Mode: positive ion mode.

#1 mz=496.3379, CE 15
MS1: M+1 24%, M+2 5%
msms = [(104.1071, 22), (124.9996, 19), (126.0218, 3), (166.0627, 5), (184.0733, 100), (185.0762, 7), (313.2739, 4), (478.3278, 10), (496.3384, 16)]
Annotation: lysophosphatidylcholine; LPC 16:0; C24H50NO7P; [M+H]+. Retention 298 s.
Annotated peaks: m/z 104.1071 C5H14NO+; m/z 124.9996 C2H6O4P+; m/z 166.0627 C5H13NO3P+; m/z 184.0733 C5H15NO4P+; m/z 313.2739 C19H37O3+; m/z 478.3278 C24H49NO6P+; m/z 496.3384 C24H51NO7P+ (precursor)

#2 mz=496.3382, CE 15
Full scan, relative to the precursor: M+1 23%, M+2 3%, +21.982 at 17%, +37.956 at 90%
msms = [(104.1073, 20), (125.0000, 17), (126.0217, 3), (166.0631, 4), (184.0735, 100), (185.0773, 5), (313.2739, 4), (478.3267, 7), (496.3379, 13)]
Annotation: lysophosphatidylcholine; LPC 16:0; C24H50NO7P; [M+H]+. Retention 263 s.
Annotated peaks: m/z 104.1073 C5H14NO+; m/z 125.0000 C2H6O4P+; m/z 166.0631 C5H13NO3P+; m/z 184.0735 C5H15NO4P+; m/z 478.3267 C24H49NO6P+; m/z 496.3379 C24H51NO7P+ (precursor)

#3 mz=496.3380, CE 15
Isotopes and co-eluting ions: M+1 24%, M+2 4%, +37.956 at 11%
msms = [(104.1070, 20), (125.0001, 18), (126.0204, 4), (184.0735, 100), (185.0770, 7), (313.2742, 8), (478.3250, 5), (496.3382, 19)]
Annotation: LPC 16:0, C24H50NO7P, [M+H]+; lysophosphatidylcholine by its class-specific fragments. Retention 313 s.
Annotated peaks: m/z 104.1070 C5H14NO+; m/z 125.0001 C2H6O4P+; m/z 184.0735 C5H15NO4P+; m/z 313.2742 C19H37O3+; m/z 496.3382 C24H51NO7P+ (precursor)

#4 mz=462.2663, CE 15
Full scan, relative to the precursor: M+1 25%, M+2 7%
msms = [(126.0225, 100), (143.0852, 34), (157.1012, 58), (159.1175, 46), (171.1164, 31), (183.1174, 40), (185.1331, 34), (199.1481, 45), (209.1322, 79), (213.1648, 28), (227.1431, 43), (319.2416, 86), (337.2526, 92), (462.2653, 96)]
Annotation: Level 3: related to the [M+H-2H2O]+ ion of Taurodeoxycholic acid, CC(CCC(=O)NCCS(=O)(=O)O)C1CCC2C3CCC4CC(O)CCC4(C)C3CC(O)C12C, with -H2 (-2.0157 Da). (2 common, 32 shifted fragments) Ion formula C26H40NO4S+. Treat the relationship as a lead only. Retention 284 s.
Annotated peaks: m/z 126.0225 C2H8NO3S+; m/z 143.0852 C11H11+; m/z 157.1012 C12H13+; m/z 159.1175 C12H15+; m/z 171.1164 C13H15+; m/z 183.1174 C14H15+; m/z 185.1331 C14H17+; m/z 199.1481 C15H19+; m/z 209.1322 C16H17+; m/z 213.1648 C16H21+; m/z 227.1431 C16H19O+; m/z 319.2416 C24H31+; m/z 337.2526 C24H33O+; m/z 462.2653 C26H40NO4S+ (precursor)

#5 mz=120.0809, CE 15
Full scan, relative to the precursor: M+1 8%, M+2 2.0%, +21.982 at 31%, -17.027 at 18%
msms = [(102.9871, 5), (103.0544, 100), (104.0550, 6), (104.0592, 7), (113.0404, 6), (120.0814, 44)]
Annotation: Composition C8H10N+; not identified further. Retention 409 s.
Annotated peaks: m/z 103.0544 C8H7+; m/z 120.0814 C8H10N+ (precursor)

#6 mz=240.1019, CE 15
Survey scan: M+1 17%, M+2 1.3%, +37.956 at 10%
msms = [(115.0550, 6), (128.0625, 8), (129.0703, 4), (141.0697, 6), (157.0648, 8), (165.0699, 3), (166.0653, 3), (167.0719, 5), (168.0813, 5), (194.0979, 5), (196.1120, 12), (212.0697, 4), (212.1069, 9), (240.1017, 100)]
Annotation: Tentative composition C15H14NO2+. Retention 281 s.
Annotated peaks: m/z 115.0550 C9H7+; m/z 128.0625 C10H8+•; m/z 129.0703 C10H9+; m/z 141.0697 C11H9+; m/z 157.0648 C11H9O+; m/z 165.0699 C13H9+; m/z 166.0653 C12H8N+; m/z 168.0813 C12H10N+; m/z 194.0979 C14H12N+; m/z 196.1120 C14H14N+; m/z 212.0697 C13H10NO2+; m/z 212.1069 C14H14NO+; m/z 240.1017 C15H14NO2+ (precursor)

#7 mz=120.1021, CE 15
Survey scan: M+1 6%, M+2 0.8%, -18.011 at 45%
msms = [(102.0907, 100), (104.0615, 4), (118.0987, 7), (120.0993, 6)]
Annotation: Composition C5H14NO2+; not identified further. Retention 501 s.
Annotated peaks: m/z 102.0907 C5H12NO+

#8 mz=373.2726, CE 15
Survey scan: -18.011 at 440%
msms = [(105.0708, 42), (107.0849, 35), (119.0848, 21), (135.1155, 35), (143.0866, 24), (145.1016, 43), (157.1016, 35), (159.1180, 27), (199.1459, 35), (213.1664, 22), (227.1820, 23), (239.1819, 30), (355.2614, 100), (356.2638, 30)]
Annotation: Composition C24H37O3+; not identified further. Class: Steroids and steroid derivatives. Retention 337 s.
Annotated peaks: m/z 105.0708 C8H9+; m/z 107.0849 C8H11+; m/z 119.0848 C9H11+; m/z 143.0866 C11H11+; m/z 145.1016 C11H13+; m/z 157.1016 C12H13+; m/z 159.1180 C12H15+; m/z 355.2614 C24H35O2+

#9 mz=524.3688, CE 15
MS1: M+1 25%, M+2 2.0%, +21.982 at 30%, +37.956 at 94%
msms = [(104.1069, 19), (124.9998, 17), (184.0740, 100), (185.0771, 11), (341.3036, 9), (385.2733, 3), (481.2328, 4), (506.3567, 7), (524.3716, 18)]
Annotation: Lipid: LPC 18:0 (C26H54NO7P, [M+H]+). Branching and the place of the chain on the backbone are not determined. Retention 265 s.
Annotated peaks: m/z 104.1069 C5H14NO+; m/z 124.9998 C2H6O4P+; m/z 184.0740 C5H15NO4P+; m/z 341.3036 C21H41O3+; m/z 524.3716 C26H55NO7P+ (precursor)

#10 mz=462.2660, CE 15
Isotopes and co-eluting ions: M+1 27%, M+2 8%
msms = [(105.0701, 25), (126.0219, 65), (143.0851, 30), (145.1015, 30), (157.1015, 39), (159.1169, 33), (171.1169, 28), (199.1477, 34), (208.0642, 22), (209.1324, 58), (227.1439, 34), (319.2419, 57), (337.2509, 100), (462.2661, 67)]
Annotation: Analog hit: Taurodeoxycholic acid | CC(CCC(=O)NCCS(=O)(=O)O)C1CCC2C3CCC4CC(O)CCC4(C)C3CC(O)C12C | [M+H-2H2O]+ | delta -2.0157 | -H2. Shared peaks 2, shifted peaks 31. That gives C26H40NO4S+. The formula is firmer than the structure. Retention 301 s.
Annotated peaks: m/z 105.0701 C8H9+; m/z 126.0219 C2H8NO3S+; m/z 143.0851 C11H11+; m/z 145.1015 C11H13+; m/z 157.1015 C12H13+; m/z 159.1169 C12H15+; m/z 171.1169 C13H15+; m/z 199.1477 C15H19+; m/z 208.0642 C7H14NO4S+; m/z 209.1324 C16H17+; m/z 227.1439 C16H19O+; m/z 319.2419 C24H31+; m/z 337.2509 C24H33O+; m/z 462.2661 C26H40NO4S+ (precursor)

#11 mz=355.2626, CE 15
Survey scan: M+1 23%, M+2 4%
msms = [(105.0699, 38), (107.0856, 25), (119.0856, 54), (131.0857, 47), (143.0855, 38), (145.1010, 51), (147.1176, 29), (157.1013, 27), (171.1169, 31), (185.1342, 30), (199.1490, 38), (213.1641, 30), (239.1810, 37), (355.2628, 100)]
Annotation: Composition C24H35O2+; not identified further. Retention 334 s.
Annotated peaks: m/z 105.0699 C8H9+; m/z 107.0856 C8H11+; m/z 119.0856 C9H11+; m/z 131.0857 C10H11+; m/z 143.0855 C11H11+; m/z 145.1010 C11H13+; m/z 147.1176 C11H15+; m/z 157.1013 C12H13+; m/z 171.1169 C13H15+; m/z 199.1490 C15H19+; m/z 213.1641 C16H21+; m/z 239.1810 C18H23+; m/z 355.2628 C24H35O2+ (precursor)

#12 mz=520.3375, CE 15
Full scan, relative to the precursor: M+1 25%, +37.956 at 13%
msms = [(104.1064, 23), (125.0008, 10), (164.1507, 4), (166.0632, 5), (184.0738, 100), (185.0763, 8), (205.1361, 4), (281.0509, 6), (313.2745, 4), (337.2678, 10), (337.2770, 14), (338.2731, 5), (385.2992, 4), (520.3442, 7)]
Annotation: lysophosphatidylcholine; LPC 18:2; C26H50NO7P; [M+H]+. The chain is known only by its carbons and double bonds. Retention 316 s.
Annotated peaks: m/z 104.1064 C5H14NO+; m/z 125.0008 C2H6O4P+; m/z 166.0632 C5H13NO3P+; m/z 184.0738 C5H15NO4P+; m/z 313.2745 C19H37O3+; m/z 337.2770 C24H35N+•; m/z 520.3442 C26H51NO7P+ (precursor)

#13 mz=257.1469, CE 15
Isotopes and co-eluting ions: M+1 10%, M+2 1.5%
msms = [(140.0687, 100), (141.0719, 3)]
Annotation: Composition C10H22N2NaO4+; not identified further. Another ion of the same compound would help confirm this. Retention 453 s.
Annotated peaks: m/z 140.0687 C5H11NNaO2+

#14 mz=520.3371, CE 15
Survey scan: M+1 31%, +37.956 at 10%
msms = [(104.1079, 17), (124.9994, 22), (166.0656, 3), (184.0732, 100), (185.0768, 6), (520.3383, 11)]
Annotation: Level 3: LPC 18:2 | C26H50NO7P | [M+H]+. Retention 299 s.
Annotated peaks: m/z 104.1079 C5H14NO+; m/z 124.9994 C2H6O4P+; m/z 184.0732 C5H15NO4P+; m/z 520.3383 C26H51NO7P+ (precursor)

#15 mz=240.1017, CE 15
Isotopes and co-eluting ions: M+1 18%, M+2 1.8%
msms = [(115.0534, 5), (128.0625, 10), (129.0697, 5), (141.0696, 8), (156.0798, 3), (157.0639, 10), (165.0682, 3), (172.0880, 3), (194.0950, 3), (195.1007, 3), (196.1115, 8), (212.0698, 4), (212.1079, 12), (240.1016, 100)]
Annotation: C15H14NO2+; most likely C15H13NO2 as [M+H]+. No structure assigned. Retention 314 s.
Annotated peaks: m/z 115.0534 C9H7+; m/z 128.0625 C10H8+•; m/z 129.0697 C10H9+; m/z 141.0696 C11H9+; m/z 156.0798 C11H10N+; m/z 157.0639 C11H9O+; m/z 172.0880 C12H12O+•; m/z 196.1115 C14H14N+; m/z 212.0698 C13H10NO2+; m/z 212.1079 C14H14NO+; m/z 240.1016 C15H14NO2+ (precursor)

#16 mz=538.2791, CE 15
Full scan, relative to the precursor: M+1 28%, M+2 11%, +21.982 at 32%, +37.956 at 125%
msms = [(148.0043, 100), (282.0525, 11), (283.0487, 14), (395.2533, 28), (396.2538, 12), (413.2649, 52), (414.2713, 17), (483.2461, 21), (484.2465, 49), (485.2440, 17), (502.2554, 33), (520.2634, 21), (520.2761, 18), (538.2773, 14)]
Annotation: C26H45NO7S, [M+Na]+: Taurocholic acid or an isomer (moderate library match). CC(CCC(=O)NCCS(=O)(=O)O)C1CCC2C3C(O)CC4CC(O)CCC4(C)C3CC(O)C12C. Compound class: Lipids and lipid-like molecules / Steroids and steroid derivatives. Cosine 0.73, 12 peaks. Retention 279 s.
Annotated peaks: m/z 413.2649 C24H38NaO4+; m/z 538.2773 C26H45NNaO7S+ (precursor)

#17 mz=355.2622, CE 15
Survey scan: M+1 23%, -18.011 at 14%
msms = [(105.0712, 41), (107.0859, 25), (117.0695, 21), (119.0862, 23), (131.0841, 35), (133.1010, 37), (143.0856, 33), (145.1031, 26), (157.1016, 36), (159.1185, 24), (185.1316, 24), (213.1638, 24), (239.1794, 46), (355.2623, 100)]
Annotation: Composition C24H35O2+; not identified further. Retention 320 s.
Annotated peaks: m/z 105.0712 C8H9+; m/z 107.0859 C8H11+; m/z 117.0695 C9H9+; m/z 119.0862 C9H11+; m/z 133.1010 C10H13+; m/z 143.0856 C11H11+; m/z 157.1016 C12H13+; m/z 185.1316 C14H17+; m/z 213.1638 C16H21+; m/z 239.1794 C18H23+; m/z 355.2623 C24H35O2+ (precursor)
Structure candidates for C24H38O4 [M+H-2H2O]+, most likely first: Apocholic acid, CC(CCC(=O)O)C1CCC2=C3CCC4CC(O)CCC4(C)C3CC(O)C21C, p=0.30; CC(CCC(=O)O)C1CCC2C3C(O)CC4CCC=CC4(C)C3CC(O)C12C, p=0.10; CC(CCC(=O)O)C12CCC3C4C(O)CC5CC(O)CCC5(C)C4CCC31C2, p=0.05; CC(CCC(=O)O)=C1CCC2C3C(O)CC4CC(O)CCC4(C)C3CCC12C, p=0.04; none of these, p=0.51

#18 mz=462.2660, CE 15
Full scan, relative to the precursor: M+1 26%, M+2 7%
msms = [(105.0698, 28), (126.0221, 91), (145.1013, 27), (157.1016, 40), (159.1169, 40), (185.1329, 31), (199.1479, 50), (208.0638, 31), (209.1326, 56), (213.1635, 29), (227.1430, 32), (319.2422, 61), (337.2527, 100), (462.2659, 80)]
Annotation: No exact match. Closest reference: Taurodeoxycholic acid, CC(CCC(=O)NCCS(=O)(=O)O)C1CCC2C3CCC4CC(O)CCC4(C)C3CC(O)C12C ([M+H-2H2O]+ 464.2829), shifted by -2.0157 (-H2). 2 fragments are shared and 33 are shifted. Ion formula C26H40NO4S+. The scaffold is a hypothesis. Retention 268 s.
Annotated peaks: m/z 105.0698 C8H9+; m/z 126.0221 C2H8NO3S+; m/z 145.1013 C11H13+; m/z 157.1016 C12H13+; m/z 159.1169 C12H15+; m/z 185.1329 C14H17+; m/z 199.1479 C15H19+; m/z 208.0638 C7H14NO4S+; m/z 209.1326 C16H17+; m/z 213.1635 C16H21+; m/z 227.1430 C16H19O+; m/z 319.2422 C24H31+; m/z 337.2527 C24H33O+; m/z 462.2659 C26H40NO4S+ (precursor)

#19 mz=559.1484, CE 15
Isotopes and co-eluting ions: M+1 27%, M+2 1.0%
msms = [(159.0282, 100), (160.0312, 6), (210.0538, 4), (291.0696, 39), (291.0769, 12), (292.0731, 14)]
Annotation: Composition C20H24N8NaO10+; not identified further. Class: Purine nucleosides. Retention 395 s.
Structure candidates for C10H12N4O5 [2M+Na]+, most likely first: Inosine, O=c1nc[nH]c2c1ncn2C1OC(CO)C(O)C1O, p=0.30; none of these, p=0.70

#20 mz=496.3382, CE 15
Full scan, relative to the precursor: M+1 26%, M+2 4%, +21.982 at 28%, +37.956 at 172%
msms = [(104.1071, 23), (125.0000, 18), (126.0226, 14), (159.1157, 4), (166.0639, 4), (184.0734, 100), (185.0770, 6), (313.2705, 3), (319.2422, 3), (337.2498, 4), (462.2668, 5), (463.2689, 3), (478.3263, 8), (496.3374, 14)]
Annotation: Level 3: LPC 16:0 | C24H50NO7P | [M+H]+. Branching and the place of the chain on the backbone are not determined. Retention 281 s.
Annotated peaks: m/z 104.1071 C5H14NO+; m/z 125.0000 C2H6O4P+; m/z 166.0639 C5H13NO3P+; m/z 184.0734 C5H15NO4P+; m/z 337.2498 C17H38O4P+; m/z 478.3263 C24H49NO6P+; m/z 496.3374 C24H51NO7P+ (precursor)

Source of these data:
Mass spectrometer: Waters SYNAPT G2-S
